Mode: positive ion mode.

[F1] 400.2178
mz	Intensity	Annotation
365.1800	0.07	C16H29O9+ loss of H2O + NH3
233.1012	0.19
232.9831	0.08
177.1123	0.07	C8H17O4+
147.0650	0.09	C6H11O4+
145.0496	1.00	C6H9O4+
133.0861	0.48	C6H13O3+
101.0597	0.30	C5H9O2+
101.0233	0.07	C4H5O3+
99.0441	0.11	C5H7O2+
89.0597	0.63	C4H9O2+
80.9480	0.10
73.0288	0.25	C3H5O2+
71.0859	0.09	C5H11+
Assignment: Likely formula C16H30O10 ([M+NH4]+, ion C16H34NO10+). (p = 0.97). It comes off at 1.9 min.
Chance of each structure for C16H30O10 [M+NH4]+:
  O=C(O)CCC(=O)OCCOCCOCCOCCOCCOCCO (in silico): 9%
  bis[2-[2-(2-hydroxyethoxy)ethoxy]ethyl] butanedioate, O=C(CCC(=O)OCCOCCOCCO)OCCOCCOCCO: 9%
  none of these: 82%

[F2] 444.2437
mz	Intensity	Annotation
327.2009	0.07	C14H31O8+
277.1273	0.09
233.1023	0.39	C10H17O6+
189.0758	0.32	C8H13O5+
145.0497	1.00	C6H9O4+
140.8371	0.05
133.0862	0.65	C6H13O3+
101.0598	0.24	C5H9O2+
99.0441	0.26	C5H7O2+
89.0596	0.98	C4H9O2+
80.9480	0.09
73.0288	0.10	C3H5O2+
55.0794	0.05
Assignment: Likely formula C18H34O11 ([M+NH4]+, ion C18H38NO11+). (p = 0.99). It comes off at 2.0 min.
Chance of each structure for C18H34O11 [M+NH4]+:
  O=C(O)CCC(=O)OCCOCCOCCOCCOCCOCCOCCO (in silico): 15%
  none of these: 85%

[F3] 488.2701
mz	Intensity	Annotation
384.4644	0.06
233.1022	0.34	C10H17O6+
189.0764	0.14	C8H13O5+
177.1116	0.08	C8H17O4+
145.0495	0.85	C6H9O4+
133.0861	0.44	C6H13O3+
101.0599	0.15	C5H9O2+
99.0442	0.15	C5H7O2+
89.0598	1.00	C4H9O2+
83.0852	0.06	C6H11+
82.9452	0.06
80.9482	0.08
73.0286	0.15	C3H5O2+
65.9708	0.05
Assignment: Likely formula C20H38O12 ([M+NH4]+, ion C20H42NO12+). (p = 0.98). It comes off at 2.1 min.
Chance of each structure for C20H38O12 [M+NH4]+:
  O=C(O)CCC(=O)OCCOCCOCCOCCOCCOCCOCCOCCO (in silico): 19%
  none of these: 81%

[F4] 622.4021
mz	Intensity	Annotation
424.8201	0.08
380.3053	0.08
177.1115	0.09	C8H17O4+
171.1264	0.07
133.0860	0.70	C6H13O3+
89.0598	1.00	C4H9O2+
87.0442	0.15	C4H7O2+
68.9488	0.06
63.9230	0.06
Assignment: Likely formula C27H56O14 ([M+NH4]+, ion C27H60NO14+). Class: Organooxygen compounds. (p = 0.93). It comes off at 2.3 min.
Chance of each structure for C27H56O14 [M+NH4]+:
  COCCOCCOCCOCCOCCOCCOCCOCCOCCOCCOCCOCCOCCO: 30%
  CC(O)COCCOCCOCCOCCOCCOCCOCCOCCOCCOCCOCCOCCO (in silico): 4%
  none of these: 66%

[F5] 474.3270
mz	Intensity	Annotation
247.9411	0.03
191.1285	0.11	C9H19O4+
177.1125	0.11	C8H17O4+
147.1015	0.22	C7H15O3+
134.0891	0.03
133.0860	0.55	C6H13O3+
103.0755	0.15	C5H11O2+
101.0597	0.04
89.0598	1.00	C4H9O2+
87.0442	0.18	C4H7O2+
59.0496	0.17	C3H7O+
Assignment: Likely formula C21H44O10 ([M+NH4]+, ion C21H48NO10+). Class: Organooxygen compounds. (p = 0.99). It comes off at 2.3 min.
Chance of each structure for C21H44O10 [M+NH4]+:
  CCOCCOCCOCCOCCOCCOCCOCCOCCOCCOC: 12%
  none of these: 88%

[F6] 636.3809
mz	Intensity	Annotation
314.2607	0.04
283.9348	0.04
219.8354	0.04
177.1126	0.08	C8H17O4+
133.0861	0.56	C6H13O3+
117.0548	0.16	C5H9O3+
89.0598	0.97	C4H9O2+
87.0441	0.17	C4H7O2+
73.0286	1.00	C3H5O2+
59.0495	0.07	C3H7O+
53.9291	0.04
Assignment: Likely formula C27H54O15 ([M+NH4]+, ion C27H58NO15+). Class: Carboxylic acids and derivatives. (p = 0.98). It comes off at 2.3 min.
Chance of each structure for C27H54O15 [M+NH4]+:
  O=C(O)CCOCCOCCOCCOCCOCCOCCOCCOCCOCCOCCOCCOCCO: 16%
  O=COCCOCCOCCOCCOCCOCCOCCOCCOCCOCCOCCOCCOCCO (in silico): 11%
  COC(=O)COCCOCCOCCOCCOCCOCCOCCOCCOCCOCCOCCOCCO: 7%
  none of these: 66%

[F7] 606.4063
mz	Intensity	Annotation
227.2005	0.03
191.1272	0.06	C9H19O4+
177.1118	0.18	C8H17O4+
147.1016	0.11	C7H15O3+
133.0860	0.67	C6H13O3+
131.0704	0.03
103.0754	0.04	C5H11O2+
101.0601	0.04
89.0598	1.00	C4H9O2+
87.0441	0.17	C4H7O2+
80.9481	0.03
77.0775	0.02
59.0497	0.11	C3H7O+
Assignment: Likely formula C27H56O13 ([M+NH4]+, ion C27H60NO13+). Class: Organooxygen compounds. (p = 0.99). It comes off at 2.5 min.

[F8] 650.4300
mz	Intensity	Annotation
305.1941	0.02
279.9444	0.03
177.1122	0.15	C8H17O4+
147.1025	0.08	C7H15O3+
133.0860	0.62	C6H13O3+
131.0703	0.05	C6H11O3+
107.0704	0.03
103.0752	0.04
101.0597	0.03
90.0631	0.02
89.0598	1.00	C4H9O2+
87.0442	0.24	C4H7O2+
85.0649	0.03
59.0497	0.12	C3H7O+
Assignment: Likely formula C29H60O14 ([M+NH4]+, ion C29H64NO14+). Class: Organooxygen compounds. (p = 0.92). It comes off at 2.5 min.

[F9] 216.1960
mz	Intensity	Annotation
198.1853	0.20	C12H24NO+ loss of H2O
181.1585	0.47	C12H21O+ loss of H2O + NH3
163.1485	1.00	C12H19+ loss of 2 H2O + NH3
151.9789	0.21
151.9376	0.34
134.8866	0.19
111.0807	0.22	C7H11O+
107.0857	0.26	C8H11+
97.1011	0.43	C7H13+
95.0856	0.23	C7H11+
83.0857	0.62	C6H11+
81.0701	0.26	C6H9+
69.0703	0.33	C5H9+
55.0548	0.24	C4H7+
Assignment: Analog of 12-Hydroxy lauric acid (O=C(O)CCCCCCCCCCCO); mass difference -0.9840, +HN -O. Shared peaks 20, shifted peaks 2. Ion C12H26NO2+, neutral C12H25NO2. The link is tentative. It comes off at 2.8 min.

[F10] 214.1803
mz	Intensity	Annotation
198.0499	0.14
179.1433	0.37	C12H19O+ loss of H2O + NH3
176.9384	0.24
161.1326	0.37	C12H17+ loss of 2 H2O + NH3
150.9001	0.12
149.9406	0.92
132.8897	0.35
131.9299	0.38
109.1013	0.14	C8H13+
95.0855	1.00	C7H11+
88.0758	0.12
84.9599	0.11
83.0857	0.10	C6H11+
81.0702	0.39	C6H9+
Assignment: Likely formula C12H20O2 ([M+NH4]+, ion C12H24NO2+). (p = 0.91). It comes off at 2.9 min.

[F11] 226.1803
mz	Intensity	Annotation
226.1804	1.00	precursor
180.1747	0.76	C12H22N+ loss of CH2O2
163.1483	0.36	C12H19+ loss of CH5NO2
163.0026	0.14
162.0077	0.37
143.9968	0.23
121.1012	0.20	C9H13+
107.0854	0.19	C8H11+
97.1012	0.23	C7H13+
95.0855	0.28	C7H11+
84.9599	0.42
83.0856	0.26	C6H11+
81.0699	0.31	C6H9+
55.0548	0.13	C4H7+
Assignment: Composition C13H24NO2+; not identified further. (p = 1.00). It comes off at 3.0 min.

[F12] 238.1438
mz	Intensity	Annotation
238.1439	0.81	precursor
179.1257	0.06
178.1228	1.00	C11H16NO+ loss of C2H4O2
136.1119	0.05	C9H14N+
133.0863	0.06
109.0649	0.03
89.0598	0.13
87.0440	0.03
Assignment: Likely formula C13H19NO3 ([M+H]+, ion C13H20NO3+). (p = 0.76). It comes off at 3.3 min.

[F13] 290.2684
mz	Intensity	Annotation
290.2685	1.00	precursor
272.2587	0.02	C16H34NO2+ loss of H2O
243.2516	0.03
242.2478	0.34	C15H32NO+ loss of CH4O2
122.0812	0.08	C4H12NO3+
118.0861	0.03	C5H12NO2+
106.0863	0.05	C4H12NO2+
88.0758	0.10	C4H10NO+
85.1013	0.02	C6H13+
74.0603	0.07	C3H8NO+
71.0858	0.03	C5H11+
58.0656	0.05	C3H8N+
57.0704	0.05	C4H9+
56.0499	0.05	C3H6N+
Assignment: Composition C16H36NO3+; not identified further. Class: Organonitrogen compounds. (p = 0.99). It comes off at 3.5 min.

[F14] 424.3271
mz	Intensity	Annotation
268.9977	0.06
250.0173	0.06
194.1231	0.07
157.1223	0.54	C9H17O2+
151.8679	0.05
118.0399	0.05
115.0753	0.07	C6H11O2+
99.0804	0.25	C6H11O+
80.9479	0.35
77.1129	0.06
64.9185	0.05
59.0497	0.24	C3H7O+
57.0340	1.00	C3H5O+
Assignment: Likely formula C21H42O7 ([M+NH4]+, ion C21H46NO7+). (p = 0.93). It comes off at 3.7 min.
Chance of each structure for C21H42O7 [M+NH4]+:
  C=CCOCC(C)OCC(C)OCC(C)OCC(C)OCC(C)OCC(C)O: 48%
  C=CCOC(C)COC(C)COC(C)COC(C)COC(C)COC(C)CO (in silico): 4%
  none of these: 48%

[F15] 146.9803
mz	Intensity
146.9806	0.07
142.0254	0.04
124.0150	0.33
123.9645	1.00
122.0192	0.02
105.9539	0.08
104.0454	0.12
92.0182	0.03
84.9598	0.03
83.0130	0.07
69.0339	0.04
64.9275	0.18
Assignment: No annotation. It comes off at 4.0 min.

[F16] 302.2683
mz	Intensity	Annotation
302.2692	0.27	precursor
275.2095	0.03
256.8830	0.07
241.2157	0.28	C15H29O2+ loss of C2H7NO
199.0642	0.04
130.9120	0.03
106.0864	0.59	C4H12NO2+
88.0757	1.00	C4H10NO+
84.9599	0.06
80.9480	0.05
71.0860	0.13	C5H11+
70.0656	0.07	C4H8N+
63.9087	0.03
57.0705	0.14	C4H9+
Assignment: Likely formula C17H35NO3 ([M+H]+, ion C17H36NO3+). Class: Fatty Acyls. (p = 0.95). It comes off at 4.0 min.
Chance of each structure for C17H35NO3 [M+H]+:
  N,N-bis(2-hydroxyethyl)tridecanamide, CCCCCCCCCCCCC(=O)N(CCO)CCO: 16%
  none of these: 84%

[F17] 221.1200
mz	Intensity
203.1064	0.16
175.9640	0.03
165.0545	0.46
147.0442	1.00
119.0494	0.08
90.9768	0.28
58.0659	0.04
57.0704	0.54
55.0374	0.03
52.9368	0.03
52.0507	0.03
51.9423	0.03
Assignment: No confident match or formula. It comes off at 4.1 min.

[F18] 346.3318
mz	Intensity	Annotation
346.3319	1.00	precursor
311.8068	0.04
298.3109	0.40	C19H40NO+ loss of CH4O2
122.0813	0.08	C4H12NO3+
90.9765	0.05
88.0758	0.18	C4H10NO+
82.9452	0.06
80.9480	0.30
74.0603	0.06	C3H8NO+
56.0499	0.05	C3H6N+
Assignment: Composition C20H44NO3+; not identified further. (p = 0.92). It comes off at 4.4 min.
Chance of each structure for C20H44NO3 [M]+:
  CCCCCCCCCCCCCCCC[N+](CO)(CO)CCO (in silico): 9%
  CCCCCCCCCCCCCCCC[N+](O)(CCO)CCO (in silico): 7%
  none of these: 84%

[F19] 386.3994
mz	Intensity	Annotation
386.3995	1.00	precursor
246.2422	0.21	C14H32NO2+
228.2319	0.05	C14H30NO+
165.8201	0.02
88.0757	0.02	C4H10NO+
87.0441	0.08	C4H7O2+
82.9450	0.13
80.9478	0.16
57.0703	0.02	C4H9+
53.9232	0.02
Assignment: Composition C24H52NO2+; not identified further. (p = 0.97). It comes off at 4.7 min.
Chance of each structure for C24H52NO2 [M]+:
  didecyl-bis(2-hydroxyethyl)azanium, CCCCCCCCCC[N+](CCO)(CCO)CCCCCCCCCC: 30%
  none of these: 70%

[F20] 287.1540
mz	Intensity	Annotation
287.1551	0.09	precursor
181.0887	0.54	C13H11N+•
180.0808	1.00	C13H10N+
103.1401	0.04
97.9898	0.04
82.9450	0.05
80.9481	0.05
Assignment: Best ion formula, uncertain: C20H19N2+. (p = 0.68). It comes off at 4.8 min.

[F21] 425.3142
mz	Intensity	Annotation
425.3141	1.00	precursor
198.8613	0.07
155.0104	0.58
98.9841	0.11
97.1012	0.06	C7H13+
82.9452	0.12
80.9480	0.52
69.0457	0.07	C3H5N2+
57.0703	0.07	C4H9+
57.0342	0.05	C3H5O+
Assignment: Likely formula C25H42N2O2 ([M+Na]+, ion C25H42N2NaO2+). Class: Benzene and substituted derivatives. Another ion of the same compound would help confirm this. (p = 0.91). It comes off at 5.5 min.

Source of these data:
Source given for the study: environmental samples
Instrument: Q Exactive
Preparation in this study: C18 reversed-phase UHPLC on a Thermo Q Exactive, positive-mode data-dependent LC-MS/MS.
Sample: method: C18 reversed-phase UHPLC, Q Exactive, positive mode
Data set: EMP 500 Metabolomics
Tags: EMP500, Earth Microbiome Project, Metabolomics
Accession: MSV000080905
